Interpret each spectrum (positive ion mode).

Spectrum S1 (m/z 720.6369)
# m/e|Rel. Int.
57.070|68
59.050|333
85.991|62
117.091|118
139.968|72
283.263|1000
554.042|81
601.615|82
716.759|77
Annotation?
No annotation. Observed at 8.6 min.

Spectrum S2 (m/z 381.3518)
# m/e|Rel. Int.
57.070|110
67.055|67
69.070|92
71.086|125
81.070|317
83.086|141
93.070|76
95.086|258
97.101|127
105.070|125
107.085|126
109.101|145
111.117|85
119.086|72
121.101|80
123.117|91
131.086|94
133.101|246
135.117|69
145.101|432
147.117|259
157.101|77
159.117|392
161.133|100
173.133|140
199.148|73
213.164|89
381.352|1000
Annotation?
Ion formula C28H45+; adduct and structure open. (p = 0.97). Observed at 7.1 min.
Peak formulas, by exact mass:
57.070: C4H9+
67.055: C5H7+
69.070: C5H9+
71.086: C5H11+
81.070: C6H9+
83.086: C6H11+
93.070: C7H9+
95.086: C7H11+
97.101: C7H13+
105.070: C8H9+
107.085: C8H11+
109.101: C8H13+
111.117: C8H15+
119.086: C9H11+
121.101: C9H13+
123.117: C9H15+
131.086: C10H11+
133.101: C10H13+
135.117: C10H15+
145.101: C11H13+
147.117: C11H15+
157.101: C12H13+
159.117: C12H15+
161.133: C12H17+
173.133: C13H17+
199.148: C15H19+
213.164: C16H21+
381.352: C28H45+ (precursor)

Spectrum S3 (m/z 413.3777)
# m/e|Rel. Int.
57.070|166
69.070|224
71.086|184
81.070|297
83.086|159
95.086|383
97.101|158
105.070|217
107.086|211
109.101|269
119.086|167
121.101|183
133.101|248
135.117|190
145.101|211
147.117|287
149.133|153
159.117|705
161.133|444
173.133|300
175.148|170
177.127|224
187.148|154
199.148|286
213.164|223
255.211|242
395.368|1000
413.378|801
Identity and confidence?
Level 3: related to the [M+H-H2O]+ ion of 7alpha-Hydroxycholesterol, CC(C)CCCC(C)C1CCC2C3C(O)C=C4CC(O)CCC4(C)C3CCC12C, with +C2H4 (+28.0313 Da). (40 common, 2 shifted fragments) That gives C29H49O+. Observed at 7.3 min.
Peak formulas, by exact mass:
57.070: C4H9+
69.070: C5H9+
71.086: C5H11+
81.070: C6H9+
83.086: C6H11+
95.086: C7H11+
97.101: C7H13+
105.070: C8H9+
107.086: C8H11+
109.101: C8H13+
119.086: C9H11+
121.101: C9H13+
133.101: C10H13+
135.117: C10H15+
145.101: C11H13+
147.117: C11H15+
149.133: C11H17+
159.117: C12H15+
161.133: C12H17+
173.133: C13H17+
175.148: C13H19+
177.127: C12H17O+
187.148: C14H19+
199.148: C15H19+
213.164: C16H21+
255.211: C19H27+
395.368: C29H47+ loss of H2O
413.378: C29H49O+ (precursor)

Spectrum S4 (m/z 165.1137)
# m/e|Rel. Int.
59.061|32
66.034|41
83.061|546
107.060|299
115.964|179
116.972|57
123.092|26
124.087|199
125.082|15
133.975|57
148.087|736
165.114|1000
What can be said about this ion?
Ion formula C8H13N4+; adduct and structure open. (p = 1.00). Observed at 10.2 min.
Peak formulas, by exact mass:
59.061: C2H7N2+
66.034: C4H4N+ loss of C4H9N3
83.061: C4H7N2+ loss of C4H6N2
107.060: C6H7N2+ loss of C2H6N2
124.087: C6H10N3+ loss of C2H3N
148.087: C8H10N3+ loss of NH3
165.114: C8H13N4+ (precursor)

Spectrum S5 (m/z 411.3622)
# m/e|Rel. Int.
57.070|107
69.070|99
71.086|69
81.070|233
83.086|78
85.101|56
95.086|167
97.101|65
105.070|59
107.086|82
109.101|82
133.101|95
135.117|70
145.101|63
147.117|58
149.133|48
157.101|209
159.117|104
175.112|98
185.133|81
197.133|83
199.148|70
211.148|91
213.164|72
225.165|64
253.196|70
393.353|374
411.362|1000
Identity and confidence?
Ion formula C29H47O+; adduct and structure open. (p = 1.00). Observed at 7.4 min.
Peak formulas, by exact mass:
57.070: C4H9+
69.070: C5H9+
71.086: C5H11+
81.070: C6H9+
83.086: C6H11+
85.101: C6H13+
95.086: C7H11+
97.101: C7H13+
105.070: C8H9+
107.086: C8H11+
109.101: C8H13+
133.101: C10H13+
135.117: C10H15+
145.101: C11H13+
147.117: C11H15+
149.133: C11H17+
157.101: C12H13+
159.117: C12H15+
175.112: C12H15O+
185.133: C14H17+
197.133: C15H17+
199.148: C15H19+
211.148: C16H19+
213.164: C16H21+
393.353: C29H45+ loss of H2O
411.362: C29H47O+ (precursor)

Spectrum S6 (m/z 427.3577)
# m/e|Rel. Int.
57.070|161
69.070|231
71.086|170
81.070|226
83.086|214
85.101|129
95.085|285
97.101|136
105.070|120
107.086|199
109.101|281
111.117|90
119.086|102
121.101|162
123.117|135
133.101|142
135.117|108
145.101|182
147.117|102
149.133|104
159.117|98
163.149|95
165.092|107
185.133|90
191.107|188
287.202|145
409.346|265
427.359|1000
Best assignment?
Ion formula C29H47O2+; adduct and structure open. (p = 1.00). Observed at 6.9 min.
Peak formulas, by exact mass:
57.070: C4H9+
69.070: C5H9+
71.086: C5H11+
81.070: C6H9+
83.086: C6H11+
85.101: C6H13+
95.085: C7H11+
97.101: C7H13+
105.070: C8H9+
107.086: C8H11+
109.101: C8H13+
111.117: C8H15+
119.086: C9H11+
121.101: C9H13+
123.117: C9H15+
133.101: C10H13+
135.117: C10H15+
145.101: C11H13+
147.117: C11H15+
149.133: C11H17+
159.117: C12H15+
163.149: C12H19+
165.092: C10H13O2+
185.133: C14H17+
191.107: C12H15O2+
409.346: C29H45O+ loss of H2O
427.359: C29H47O2+ (precursor)

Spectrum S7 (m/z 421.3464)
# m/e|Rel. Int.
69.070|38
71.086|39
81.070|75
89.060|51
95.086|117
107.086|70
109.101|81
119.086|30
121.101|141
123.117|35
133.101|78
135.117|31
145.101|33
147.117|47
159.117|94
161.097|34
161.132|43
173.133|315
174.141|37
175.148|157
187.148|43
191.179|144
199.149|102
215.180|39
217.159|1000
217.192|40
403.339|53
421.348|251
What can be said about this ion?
Ion formula C30H45O+; adduct and structure open. (p = 0.99). Observed at 7.5 min.
Peak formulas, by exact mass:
81.070: C6H9+
95.086: C7H11+
107.086: C8H11+
109.101: C8H13+
121.101: C9H13+
133.101: C10H13+
147.117: C11H15+
159.117: C12H15+
161.132: C12H17+
173.133: C13H17+
175.148: C13H19+
187.148: C14H19+
191.179: C14H23+
199.149: C15H19+
217.159: C15H21O+
421.348: C30H45O+ (precursor)

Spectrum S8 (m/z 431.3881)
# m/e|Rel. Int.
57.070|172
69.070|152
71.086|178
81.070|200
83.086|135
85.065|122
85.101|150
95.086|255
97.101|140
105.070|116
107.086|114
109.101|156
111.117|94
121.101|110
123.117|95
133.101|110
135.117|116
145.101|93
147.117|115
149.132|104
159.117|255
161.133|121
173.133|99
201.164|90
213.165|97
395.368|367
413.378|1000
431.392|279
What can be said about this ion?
C29H51O2+; most likely C29H50O2 as [M+H]+. No structure assigned. (p = 0.95). Observed at 7.0 min.
Ranked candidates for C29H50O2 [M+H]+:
Stigmast-4-ene-3,6-diol, CCC(CCC(C)C1CCC2C3CC(O)C4=CC(O)CCC4(C)C3CCC12C)C(C)C, p=19%
CCC(CCC(C)C1CCC2C3CC4OC45CC(O)CCC5(C)C3CCC12C)C(C)C, p=4%
24-Ethylcholest-14-ene-3,16-diol, CCC(CCC(C)C1C(O)C=C2C3CCC4CC(O)CCC4(C)C3CCC21C)C(C)C, p=4%
none of these, p=73%
Peak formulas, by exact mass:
57.070: C4H9+
69.070: C5H9+
71.086: C5H11+
81.070: C6H9+
83.086: C6H11+
85.065: C5H9O+
85.101: C6H13+
95.086: C7H11+
97.101: C7H13+
105.070: C8H9+
107.086: C8H11+
109.101: C8H13+
111.117: C8H15+
121.101: C9H13+
123.117: C9H15+
133.101: C10H13+
135.117: C10H15+
145.101: C11H13+
147.117: C11H15+
149.132: C11H17+
159.117: C12H15+
161.133: C12H17+
173.133: C13H17+
201.164: C15H21+
213.165: C16H21+
395.368: C29H47+ loss of 2 H2O
413.378: C29H49O+ loss of H2O
431.392: C29H51O2+ (precursor)

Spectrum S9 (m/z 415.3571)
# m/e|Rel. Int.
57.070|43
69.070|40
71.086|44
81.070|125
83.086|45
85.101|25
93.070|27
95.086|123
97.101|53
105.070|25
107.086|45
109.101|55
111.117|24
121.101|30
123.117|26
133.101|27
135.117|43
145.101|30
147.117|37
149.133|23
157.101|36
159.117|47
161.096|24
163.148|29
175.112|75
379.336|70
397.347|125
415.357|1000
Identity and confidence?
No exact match. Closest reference: cholestan-6-oxo-3,5-diol (LMST01010126), CC(C)CCCC(C)C1CCC2C3CC(=O)C4(O)CC(O)CCC4(C)C3CCC12C ([M+H-H2O]+ 401.3414), shifted by +14.0157 (+CH2). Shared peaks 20, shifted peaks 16. Ion formula C28H47O2+. Most simply one more CH2 (methylated form or homolog), position undetermined. The formula is firmer than the structure. Observed at 7.3 min.
Peak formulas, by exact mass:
57.070: C4H9+
69.070: C5H9+
71.086: C5H11+
81.070: C6H9+
83.086: C6H11+
85.101: C6H13+
93.070: C7H9+
95.086: C7H11+
97.101: C7H13+
105.070: C8H9+
107.086: C8H11+
109.101: C8H13+
111.117: C8H15+
121.101: C9H13+
123.117: C9H15+
133.101: C10H13+
135.117: C10H15+
145.101: C11H13+
147.117: C11H15+
149.133: C11H17+
157.101: C12H13+
159.117: C12H15+
163.148: C12H19+
175.112: C12H15O+
379.336: C28H43+ loss of 2 H2O
397.347: C28H45O+ loss of H2O
415.357: C28H47O2+ (precursor)

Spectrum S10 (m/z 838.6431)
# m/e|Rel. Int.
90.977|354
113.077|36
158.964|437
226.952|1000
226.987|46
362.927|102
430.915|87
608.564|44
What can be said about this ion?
Not annotated. Observed at 10.2 min.

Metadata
Species: Homo sapiens
Instrument: Q Exactive
Preparation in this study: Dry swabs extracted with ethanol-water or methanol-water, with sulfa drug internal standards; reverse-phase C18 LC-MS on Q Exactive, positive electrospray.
Material: feces swab
Method: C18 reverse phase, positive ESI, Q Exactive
Time: day 16
Extract: ethanol-water (9:1)
Clinical group: Staphylococcus aureus device infection
Treatment: bacteriophage therapy with antibiotics
Project: Bacteriophage
Accession: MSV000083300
